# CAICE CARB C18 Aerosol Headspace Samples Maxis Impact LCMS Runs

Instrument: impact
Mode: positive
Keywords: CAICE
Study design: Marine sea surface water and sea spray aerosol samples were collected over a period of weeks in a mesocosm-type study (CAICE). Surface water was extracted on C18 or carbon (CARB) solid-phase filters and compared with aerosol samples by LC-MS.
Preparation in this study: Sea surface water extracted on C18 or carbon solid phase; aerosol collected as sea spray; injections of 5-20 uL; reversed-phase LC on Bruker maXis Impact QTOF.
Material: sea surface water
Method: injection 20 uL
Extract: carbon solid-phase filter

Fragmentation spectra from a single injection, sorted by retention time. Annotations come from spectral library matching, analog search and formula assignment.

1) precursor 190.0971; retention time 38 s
73.0591   6, 84.9758   6, 92.0543   7, 131.0600   66 (C8H7N2+ (C2H5NO lost)), 132.0663   21, 133.0783   33, 134.0496   15, 144.8904   7, 145.0761   100 (C9H9N2+ (CH3NO lost)), 146.0791   17, 146.0967   6, 147.0563   25 (C8H7N2O+ (C2H5N lost)), 148.0638   13, 162.1035   17 (C9H12N3+ (CO lost)), 173.0724   51 (C10H9N2O+ (NH3 lost)), 174.0761   6, 175.0877   25, 188.1375   10
Annotation: Likely formula C10H11N3O ([M+H]+, ion C10H12N3O+).

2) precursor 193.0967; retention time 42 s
85.1189   6, 103.0527   7 (C8H7+ (C2H6N2O2 lost)), 119.0613   20 (C7H7N2+ (C3H6O2 lost)), 133.0695   11, 134.0480   23, 145.0778   13 (C9H9N2+ (CH4O2 lost)), 146.0835   14, 147.0570   26 (C8H7N2O+ (C2H6O lost)), 147.0932   12 (C9H11N2+ (CH2O2 lost)), 148.0622   25, 149.0697   10 (C8H9N2O+ (C2H4O lost)), 157.0789   7, 160.0635   9, 161.0702   6 (C9H9N2O+ (CH4O lost)), 174.0751   6, 175.0870   100 (C10H11N2O+ (H2O lost)), 176.0889   14, 193.0978   29 (C10H13N2O2+ (precursor))
Annotation: Likely formula C10H12N2O2 ([M+H]+, ion C10H13N2O2+).

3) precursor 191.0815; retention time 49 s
70.9734   3, 83.9161   3, 90.0297   2, 92.0495   3 (C6H6N+ (C4H5NO2 lost)), 104.0479   9 (C7H6N+ (C3H5NO2 lost)), 106.0669   3, 131.0607   100 (C8H7N2+ (C2H4O2 lost)), 131.9718   3, 132.0225   3, 132.0649   20, 133.0719   9, 145.0762   38 (C9H9N2+ (CH2O2 lost)), 146.0803   8, 158.1420   3, 161.1045   4, 173.0710   54 (C10H9N2O+ (H2O lost)), 174.0769   10, 191.0828   4 (C10H11N2O2+ (precursor))
Annotation: Neutral formula C10H10N2O2 ([M+H]+); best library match Procodazole, SMILES c1ccc2nc(CCC(=O)O)[nH]c2c1. (Organoheterocyclic compounds / Benzimidazoles)

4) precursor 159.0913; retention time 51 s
85.1116   6, 117.0559   7, 118.0505   7, 119.0592   9 (C7H7N2+ (C3H4 lost)), 130.0398   5, 131.0602   55 (C8H7N2+ (C2H4 lost)), 132.0694   11, 134.0707   9, 143.0629   7, 156.0582   4, 157.0735   12, 159.0922   100 (C10H11N2+ (precursor))
Annotation: Likely formula C10H10N2 ([M+H]+, ion C10H11N2+).

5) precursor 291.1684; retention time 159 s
131.0648   12, 132.0674   13, 133.0728   17, 145.0778   13 (C9H9N2+ (C7H14O3 lost)), 146.0807   10 (C6H12NO3+ (C10H11N lost)), 170.0849   8, 185.1091   14 (C12H13N2+ (C4H10O3 lost)), 197.1090   15 (C13H13N2+ (C3H10O3 lost)), 198.1123   12 (C10H16NO3+ (C6H7N lost)), 213.1411   22 (C14H17N2+ (C2H6O3 lost)), 215.1209   9, 243.1509   23 (C15H19N2O+ (CH4O2 lost)), 255.1515   100 (C16H19N2O+ (2 H2O lost)), 256.1522   19, 260.1769   18, 273.1586   40 (C16H21N2O2+ (H2O lost)), 274.1600   8, 289.2059   9
Annotation: Likely formula C16H22N2O3 ([M+H]+, ion C16H23N2O3+).

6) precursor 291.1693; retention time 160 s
123.0774   11 (C3H11N2O3+ (C13H12 lost)), 131.0612   13 (C8H7N2+ (C8H16O3 lost)), 132.0701   15, 145.0769   21 (C9H9N2+ (C7H14O3 lost)), 146.0806   8, 159.0861   7, 183.0950   11, 184.1007   6, 185.1084   12 (C12H13N2+ (C4H10O3 lost)), 197.1073   23 (C13H13N2+ (C3H10O3 lost)), 198.1176   8, 203.1189   5 (C12H15N2O+ (C4H8O2 lost)), 213.1405   21 (C14H17N2+ (C2H6O3 lost)), 214.1356   11, 255.1512   100 (C16H19N2O+ (2 H2O lost)), 256.1509   18, 273.1602   33 (C16H21N2O2+ (H2O lost)), 274.1626   9
Annotation: Likely formula C16H22N2O3 ([M+H]+, ion C16H23N2O3+).

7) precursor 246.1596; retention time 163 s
131.0605   33 (C8H7N2+ (C6H13NO lost)), 132.0680   98, 133.0755   18 (C8H9N2+ (C6H11NO lost)), 145.0769   46 (C9H9N2+ (C5H11NO lost)), 146.0829   8, 158.0849   13, 169.0789   9, 171.0901   10 (C11H11N2+ (C3H9NO lost)), 172.1025   11, 173.1135   7, 184.0885   7, 187.1258   10, 201.1402   96 (C13H17N2+ (CH3NO lost)), 202.1447   13, 227.1153   7, 229.1358   100 (C14H17N2O+ (NH3 lost)), 230.1391   20, 246.1609   28 (C14H20N3O+ (precursor))
Annotation: Tentative composition C14H20N3O+.

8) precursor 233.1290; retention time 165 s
131.0593   32 (C8H7N2+ (C5H10O2 lost)), 132.0692   61, 133.0735   10, 145.0768   21 (C9H9N2+ (C4H8O2 lost)), 146.0801   7, 158.0842   8, 159.0949   13, 171.0942   14, 173.1076   10 (C11H13N2+ (C2H4O2 lost)), 174.1144   6, 175.1280   8, 177.1644   5, 187.0895   9, 187.1238   100 (C12H15N2+ (CH2O2 lost)), 188.1275   10, 215.1195   91 (C13H15N2O+ (H2O lost)), 216.1185   17, 233.1295   43 (C13H17N2O2+ (precursor))
Annotation: Likely formula C13H16N2O2 ([M+H]+, ion C13H17N2O2+). Class: Benzimidazoles.
Ranked candidates for C13H16N2O2 [M+H]+: Pirmagrel, O=C(O)CCCCCc1cccc2cncn12, p=0.29 | 4-(1H-benzimidazol-2-yl)-3,3-dimethylbutanoic acid, CC(C)(CC(=O)O)Cc1nc2ccccc2[nH]1, p=0.06 | 6-(1H-benzimidazol-2-yl)hexanoic acid, O=C(O)CCCCCc1nc2ccccc2[nH]1, p=0.06 | not listed, p=0.59

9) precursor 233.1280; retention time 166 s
119.0592   5 (C7H7N2+ (C6H10O2 lost)), 131.0605   36 (C8H7N2+ (C5H10O2 lost)), 132.0691   100, 133.0722   10, 145.0767   24 (C9H9N2+ (C4H8O2 lost)), 146.0835   9, 158.0838   12, 159.0898   7 (C10H11N2+ (C3H6O2 lost)), 171.0929   4 (C11H11N2+ (C2H6O2 lost)), 172.0980   4, 173.1064   17 (C11H13N2+ (C2H4O2 lost)), 187.0913   4, 187.1238   100 (C12H15N2+ (CH2O2 lost)), 188.1277   8, 215.1194   95 (C13H15N2O+ (H2O lost)), 216.1225   10, 217.1247   4, 233.1273   21 (C13H17N2O2+ (precursor))
Annotation: Likely formula C13H16N2O2 ([M+H]+, ion C13H17N2O2+). Class: Benzimidazoles.
Ranked candidates for C13H16N2O2 [M+H]+: Pirmagrel, O=C(O)CCCCCc1cccc2cncn12, p=0.29 | 4-(1H-benzimidazol-2-yl)-3,3-dimethylbutanoic acid, CC(C)(CC(=O)O)Cc1nc2ccccc2[nH]1, p=0.06 | 6-(1H-benzimidazol-2-yl)hexanoic acid, O=C(O)CCCCCc1nc2ccccc2[nH]1, p=0.06 | not listed, p=0.59

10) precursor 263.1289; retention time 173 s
119.0604   13 (C7H7N2+ (C9H8N2 lost)), 132.0684   5, 145.0773   100 (C9H9N2+ (C7H6N2 lost)), 146.0799   9, 263.1305   23 (C16H15N4+ (precursor))
Annotation: Likely formula C16H14N4 ([M+H]+, ion C16H15N4+). Class: Benzimidazoles.
Ranked candidates for C16H14N4 [M+H]+: 2-[2-(1H-benzimidazol-2-yl)ethyl]-1H-benzimidazole, c1ccc2[nH]c(CCc3nc4ccccc4[nH]3)nc2c1, p=0.31 | not listed, p=0.69

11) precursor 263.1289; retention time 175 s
119.0610   10 (C7H7N2+ (C9H8N2 lost)), 132.0674   5, 145.0768   100 (C9H9N2+ (C7H6N2 lost)), 146.0796   9, 263.1310   21 (C16H15N4+ (precursor))
Annotation: Likely formula C16H14N4 ([M+H]+, ion C16H15N4+). Class: Benzimidazoles.
Ranked candidates for C16H14N4 [M+H]+: 2-[2-(1H-benzimidazol-2-yl)ethyl]-1H-benzimidazole, c1ccc2[nH]c(CCc3nc4ccccc4[nH]3)nc2c1, p=0.31 | not listed, p=0.69

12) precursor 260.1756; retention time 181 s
131.0601   10 (C8H7N2+ (C7H15NO lost)), 132.0686   31, 133.0737   4, 145.0771   15 (C9H9N2+ (C6H13NO lost)), 146.0821   3, 159.0925   3, 187.1228   2, 215.1555   37 (C14H19N2+ (CH3NO lost)), 216.1575   5, 243.1510   100 (C15H19N2O+ (NH3 lost)), 244.1539   13, 260.1770   17 (C15H22N3O+ (precursor))
Annotation: Likely formula C15H21N3O ([M+H]+, ion C15H22N3O+).
Ranked candidates for C15H21N3O [M+H]+: NC(=O)CCCCCCCc1nc2ccccc2[nH]1 (in silico), p=0.18 | not listed, p=0.82

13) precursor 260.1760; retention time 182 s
131.0609   10 (C8H7N2+ (C7H15NO lost)), 132.0690   34, 133.0728   4, 145.0765   14 (C9H9N2+ (C6H13NO lost)), 146.0830   3, 173.1088   3, 201.1406   3, 215.1557   38 (C14H19N2+ (CH3NO lost)), 216.1577   6, 243.1513   100 (C15H19N2O+ (NH3 lost)), 244.1533   13, 260.1774   23 (C15H22N3O+ (precursor))
Annotation: Likely formula C15H21N3O ([M+H]+, ion C15H22N3O+).
Ranked candidates for C15H21N3O [M+H]+: NC(=O)CCCCCCCc1nc2ccccc2[nH]1 (in silico), p=0.18 | not listed, p=0.82

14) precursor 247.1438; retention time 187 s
131.0611   19 (C8H7N2+ (C6H12O2 lost)), 132.0689   69, 133.0735   10, 145.0764   25 (C9H9N2+ (C5H10O2 lost)), 146.0825   4, 158.0849   3, 159.0920   7 (C10H11N2+ (C4H8O2 lost)), 171.0929   3, 172.1018   4, 187.1248   5 (C12H15N2+ (C2H4O2 lost)), 201.1398   71 (C13H17N2+ (CH2O2 lost)), 202.1418   8, 229.1349   100 (C14H17N2O+ (H2O lost)), 230.1387   12, 247.1458   21 (C14H19N2O2+ (precursor))
Annotation: The ion is C14H19N2O2+. Class: Benzimidazoles.

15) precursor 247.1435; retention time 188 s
131.0605   30 (C8H7N2+ (C6H12O2 lost)), 132.0685   94, 133.0732   11, 145.0759   36 (C9H9N2+ (C5H10O2 lost)), 146.0806   10, 157.0739   4, 158.0818   7, 159.0914   7 (C10H11N2+ (C4H8O2 lost)), 172.1004   9, 173.1076   6 (C11H13N2+ (C3H6O2 lost)), 187.1246   11 (C12H15N2+ (C2H4O2 lost)), 201.1389   100 (C13H17N2+ (CH2O2 lost)), 202.1414   24, 211.1239   7 (C14H15N2+ (2 H2O lost)), 229.1351   97 (C14H17N2O+ (H2O lost)), 230.1395   13, 231.1362   7, 247.1449   14 (C14H19N2O2+ (precursor))
Annotation: The ion is C14H19N2O2+. Class: Benzimidazoles.

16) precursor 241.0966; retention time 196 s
98.9750   8, 109.0754   4, 121.0639   4 (C8H9O+ (C6H4N2O lost)), 169.0766   33 (C11H9N2+ (C3H4O2 lost)), 170.0856   6, 171.0901   4, 181.0791   4, 184.0697   5, 197.0729   7 (C12H9N2O+ (C2H4O lost)), 198.0772   30, 199.0815   8, 209.0621   4, 209.1254   4, 210.0985   4, 225.0941   4, 226.0754   100, 227.0799   12, 241.0986   38 (C14H13N2O2+ (precursor))
Annotation: Likely formula C14H12N2O2 ([M+H]+, ion C14H13N2O2+).
Ranked candidates for C14H12N2O2 [M+H]+: 2-(1H-benzimidazol-2-yl)-6-methoxyphenol, COc1cccc(-c2nc3ccccc3[nH]2)c1O, p=0.22 | 4-(1H-benzimidazol-2-yl)-2-methoxyphenol, COc1cc(-c2nc3ccccc3[nH]2)ccc1O, p=0.12 | not listed, p=0.66

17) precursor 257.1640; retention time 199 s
98.9739   8, 104.0513   7 (C7H6N+ (C9H15NO lost)), 131.0604   50 (C8H7N2+ (C8H14O lost)), 132.0678   95, 133.0750   14 (C8H9N2+ (C8H12O lost)), 145.0746   18 (C9H9N2+ (C7H12O lost)), 146.0832   10, 149.0695   8 (C8H9N2O+ (C8H12 lost)), 169.0760   7 (C11H9N2+ (C5H12O lost)), 171.0918   8 (C11H11N2+ (C5H10O lost)), 172.1006   8, 184.1006   7, 185.1073   6 (C12H13N2+ (C4H8O lost)), 187.1230   18 (C12H15N2+ (C4H6O lost)), 197.1109   8, 199.1233   26 (C13H15N2+ (C3H6O lost)), 200.1307   6, 257.1659   100 (C16H21N2O+ (precursor))
Annotation: The ion is C16H21N2O+. Class: Benzimidazoles.

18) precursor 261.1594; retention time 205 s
131.0609   12 (C8H7N2+ (C7H14O2 lost)), 132.0687   49, 133.0734   8, 145.0770   19 (C9H9N2+ (C6H12O2 lost)), 146.0829   4, 159.0927   4, 172.0999   3, 215.1559   50 (C14H19N2+ (CH2O2 lost)), 216.1584   6, 243.1513   100 (C15H19N2O+ (H2O lost)), 244.1537   14, 261.1616   31 (C15H21N2O2+ (precursor))
Annotation: Likely formula C15H20N2O2 ([M+H]+, ion C15H21N2O2+).
Ranked candidates for C15H20N2O2 [M+H]+: O=C(O)CCCCCCCc1nc2ccccc2[nH]1 (in silico), p=0.21 | not listed, p=0.79

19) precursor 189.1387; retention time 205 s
92.0478   3, 119.0614   10 (C7H7N2+ (C5H10 lost)), 131.0601   26 (C8H7N2+ (C4H10 lost)), 132.0688   100, 133.0728   16, 145.0759   15 (C9H9N2+ (C3H8 lost)), 146.0827   3, 159.0921   3, 160.1131   3, 189.1394   81 (C12H17N2+ (precursor))
Annotation: Likely formula C12H16N2 ([M+H]+, ion C12H17N2+).
Ranked candidates for C12H16N2 [M+H]+: 2-pentyl-1H-benzimidazole, CCCCCc1nc2ccccc2[nH]1, p=0.30 | 2-(3-methylbutyl)-1H-benzimidazole, CC(C)CCc1nc2ccccc2[nH]1, p=0.06 | not listed, p=0.64

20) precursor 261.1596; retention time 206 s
131.0613   10 (C8H7N2+ (C7H14O2 lost)), 132.0689   45, 133.0746   6, 145.0767   21 (C9H9N2+ (C6H12O2 lost)), 146.0824   6, 159.0941   4, 171.0916   2, 172.1003   2, 173.1070   2, 201.1389   2, 215.1557   46 (C14H19N2+ (CH2O2 lost)), 216.1574   5, 243.1511   100 (C15H19N2O+ (H2O lost)), 244.1536   16, 261.1620   26 (C15H21N2O2+ (precursor))
Annotation: Likely formula C15H20N2O2 ([M+H]+, ion C15H21N2O2+).
Ranked candidates for C15H20N2O2 [M+H]+: O=C(O)CCCCCCCc1nc2ccccc2[nH]1 (in silico), p=0.21 | not listed, p=0.79

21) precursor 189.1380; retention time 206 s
105.0671   8, 117.0693   12 (C9H9+ (C3H8N2 lost)), 119.0600   10 (C7H7N2+ (C5H10 lost)), 130.0398   8, 131.0589   25 (C8H7N2+ (C4H10 lost)), 131.0797   11, 132.0673   100, 132.9534   11, 133.0710   8, 142.9559   8, 143.9491   9, 145.0787   24, 146.0881   15, 155.9415   8, 159.1043   8, 159.8293   8, 160.1060   9, 189.1406   78 (C12H17N2+ (precursor))
Annotation: Likely formula C12H16N2 ([M+H]+, ion C12H17N2+).
Ranked candidates for C12H16N2 [M+H]+: 2-pentyl-1H-benzimidazole, CCCCCc1nc2ccccc2[nH]1, p=0.37 | 2-(3-methylbutyl)-1H-pyrrolo[2,3-b]pyridine, CC(C)CCc1cc2cccnc2[nH]1, p=0.12 | 2-(3-methylbutyl)-1H-benzimidazole, CC(C)CCc1nc2ccccc2[nH]1, p=0.03 | CCCCCc1cccc2cncn12 (in silico), p=0.03 | not listed, p=0.45

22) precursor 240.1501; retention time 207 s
91.0528   4 (C7H7+ (C8H11N3 lost)), 93.0564   8, 104.0494   2, 106.0650   73 (C7H8N+ (C8H10N2 lost)), 107.0697   6, 108.0808   51 (C7H10N+ (C8H8N2 lost)), 109.0828   3, 116.0496   46 (C8H6N+ (C7H12N2 lost)), 117.0548   7, 118.0644   5 (C8H8N+ (C7H10N2 lost)), 132.0682   10, 133.0768   100 (C8H9N2+ (C7H9N lost)), 134.0789   6, 208.1008   7, 223.1245   43 (C15H15N2+ (NH3 lost)), 224.1274   6, 240.1516   92 (C15H18N3+ (precursor))
Annotation: Ditolylguanidine, C15H17N3, [M+H]+, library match (level 2). SMILES Cc1ccccc1N=C(N)Nc1ccccc1C. Belongs to Benzenoids > Benzene and substituted derivatives.

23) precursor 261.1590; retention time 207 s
98.9762   6, 131.0602   15 (C8H7N2+ (C7H14O2 lost)), 132.0682   36, 133.0744   13, 145.0769   13 (C9H9N2+ (C6H12O2 lost)), 146.0829   7, 158.0816   3, 159.1196   3, 172.0972   3, 215.1552   38 (C14H19N2+ (CH2O2 lost)), 216.1570   7, 235.1013   4, 243.1511   100 (C15H19N2O+ (H2O lost)), 243.2024   4, 244.1541   16, 245.0813   6, 245.1553   3, 261.1616   26 (C15H21N2O2+ (precursor))
Annotation: Likely formula C15H20N2O2 ([M+H]+, ion C15H21N2O2+).
Ranked candidates for C15H20N2O2 [M+H]+: O=C(O)CCCCCCCc1nc2ccccc2[nH]1 (in silico), p=0.21 | not listed, p=0.79

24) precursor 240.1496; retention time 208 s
91.0529   6 (C7H7+ (C8H11N3 lost)), 92.0567   3, 93.0564   16, 98.9731   3, 106.0643   61 (C7H8N+ (C8H10N2 lost)), 107.0700   6, 108.0807   59 (C7H10N+ (C8H8N2 lost)), 109.0816   3, 116.0502   49 (C8H6N+ (C7H12N2 lost)), 117.0556   5, 118.0577   2, 132.0676   10, 133.0760   99 (C8H9N2+ (C7H9N lost)), 134.0786   8, 208.0994   6, 223.1245   43 (C15H15N2+ (NH3 lost)), 224.1247   4, 240.1515   100 (C15H18N3+ (precursor))
Annotation: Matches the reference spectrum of Ditolylguanidine. Formula C15H17N3, ion [M+H]+, structure Cc1ccccc1N=C(N)Nc1ccccc1C. Compound class: Benzene and substituted derivatives.

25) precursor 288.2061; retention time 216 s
131.0609   4 (C8H7N2+ (C9H19NO lost)), 132.0688   10, 133.0748   3, 145.0766   11 (C9H9N2+ (C8H17NO lost)), 146.0824   4, 159.0906   3, 243.1869   30 (C16H23N2+ (CH3NO lost)), 244.1893   6, 270.1985   2, 271.1821   100 (C17H23N2O+ (NH3 lost)), 272.1861   17, 273.1900   3, 288.2093   37 (C17H26N3O+ (precursor))
Annotation: Likely formula C17H25N3O ([M+H]+, ion C17H26N3O+).
Ranked candidates for C17H25N3O [M+H]+: NC(=O)CCCCCCCCCc1nc2ccccc2[nH]1 (in silico), p=0.14 | not listed, p=0.86

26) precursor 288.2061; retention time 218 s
131.0614   5 (C8H7N2+ (C9H19NO lost)), 132.0680   23, 133.0734   4, 145.0758   15 (C9H9N2+ (C8H17NO lost)), 146.0832   4, 158.0839   3, 159.0914   4, 172.0988   2, 173.0754   3, 173.1063   2, 243.1871   36 (C16H23N2+ (CH3NO lost)), 244.1899   7, 270.1966   2, 271.1823   100 (C17H23N2O+ (NH3 lost)), 272.1837   16, 273.1865   2, 288.2083   42 (C17H26N3O+ (precursor))
Annotation: Likely formula C17H25N3O ([M+H]+, ion C17H26N3O+).
Ranked candidates for C17H25N3O [M+H]+: NC(=O)CCCCCCCCCc1nc2ccccc2[nH]1 (in silico), p=0.14 | not listed, p=0.86

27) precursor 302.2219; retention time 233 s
131.0608   3, 132.0685   13, 133.0726   3, 145.0771   7 (C9H9N2+ (C9H19NO lost)), 146.0823   2, 257.2031   23 (C17H25N2+ (CH3NO lost)), 258.2068   5, 283.1811   3, 284.2132   2, 285.1986   100 (C18H25N2O+ (NH3 lost)), 286.2004   14, 287.2026   2, 302.2243   33 (C18H28N3O+ (precursor))
Annotation: Likely formula C18H27N3O ([M+H]+, ion C18H28N3O+).
Ranked candidates for C18H27N3O [M+H]+: NC(=O)CCCCCCCCCCc1nc2ccccc2[nH]1 (in silico), p=0.21 | not listed, p=0.79

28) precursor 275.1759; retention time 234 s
131.0607   7 (C8H7N2+ (C8H16O2 lost)), 132.0691   30, 133.0741   4, 145.0769   13 (C9H9N2+ (C7H14O2 lost)), 146.0825   3, 215.1562   40 (C14H19N2+ (C2H4O2 lost)), 216.1587   5, 243.1517   100 (C15H19N2O+ (CH4O lost)), 244.1539   14, 275.1780   35 (C16H23N2O2+ (precursor))
Annotation: Likely formula C16H22N2O2 ([M+H]+, ion C16H23N2O2+).
Ranked candidates for C16H22N2O2 [M+H]+: COC(=O)CCCCCCCc1nc2ccccc2[nH]1 (in silico), p=0.22 | not listed, p=0.78

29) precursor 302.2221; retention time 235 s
131.0610   3, 132.0681   15, 145.0766   10 (C9H9N2+ (C9H19NO lost)), 146.0837   2, 159.0930   3, 173.1101   3, 257.2024   28 (C17H25N2+ (CH3NO lost)), 258.2052   5, 285.1980   100 (C18H25N2O+ (NH3 lost)), 286.2020   18, 287.2020   2, 302.2244   32 (C18H28N3O+ (precursor))
Annotation: Likely formula C18H27N3O ([M+H]+, ion C18H28N3O+).
Ranked candidates for C18H27N3O [M+H]+: NC(=O)CCCCCCCCCCc1nc2ccccc2[nH]1 (in silico), p=0.21 | not listed, p=0.79
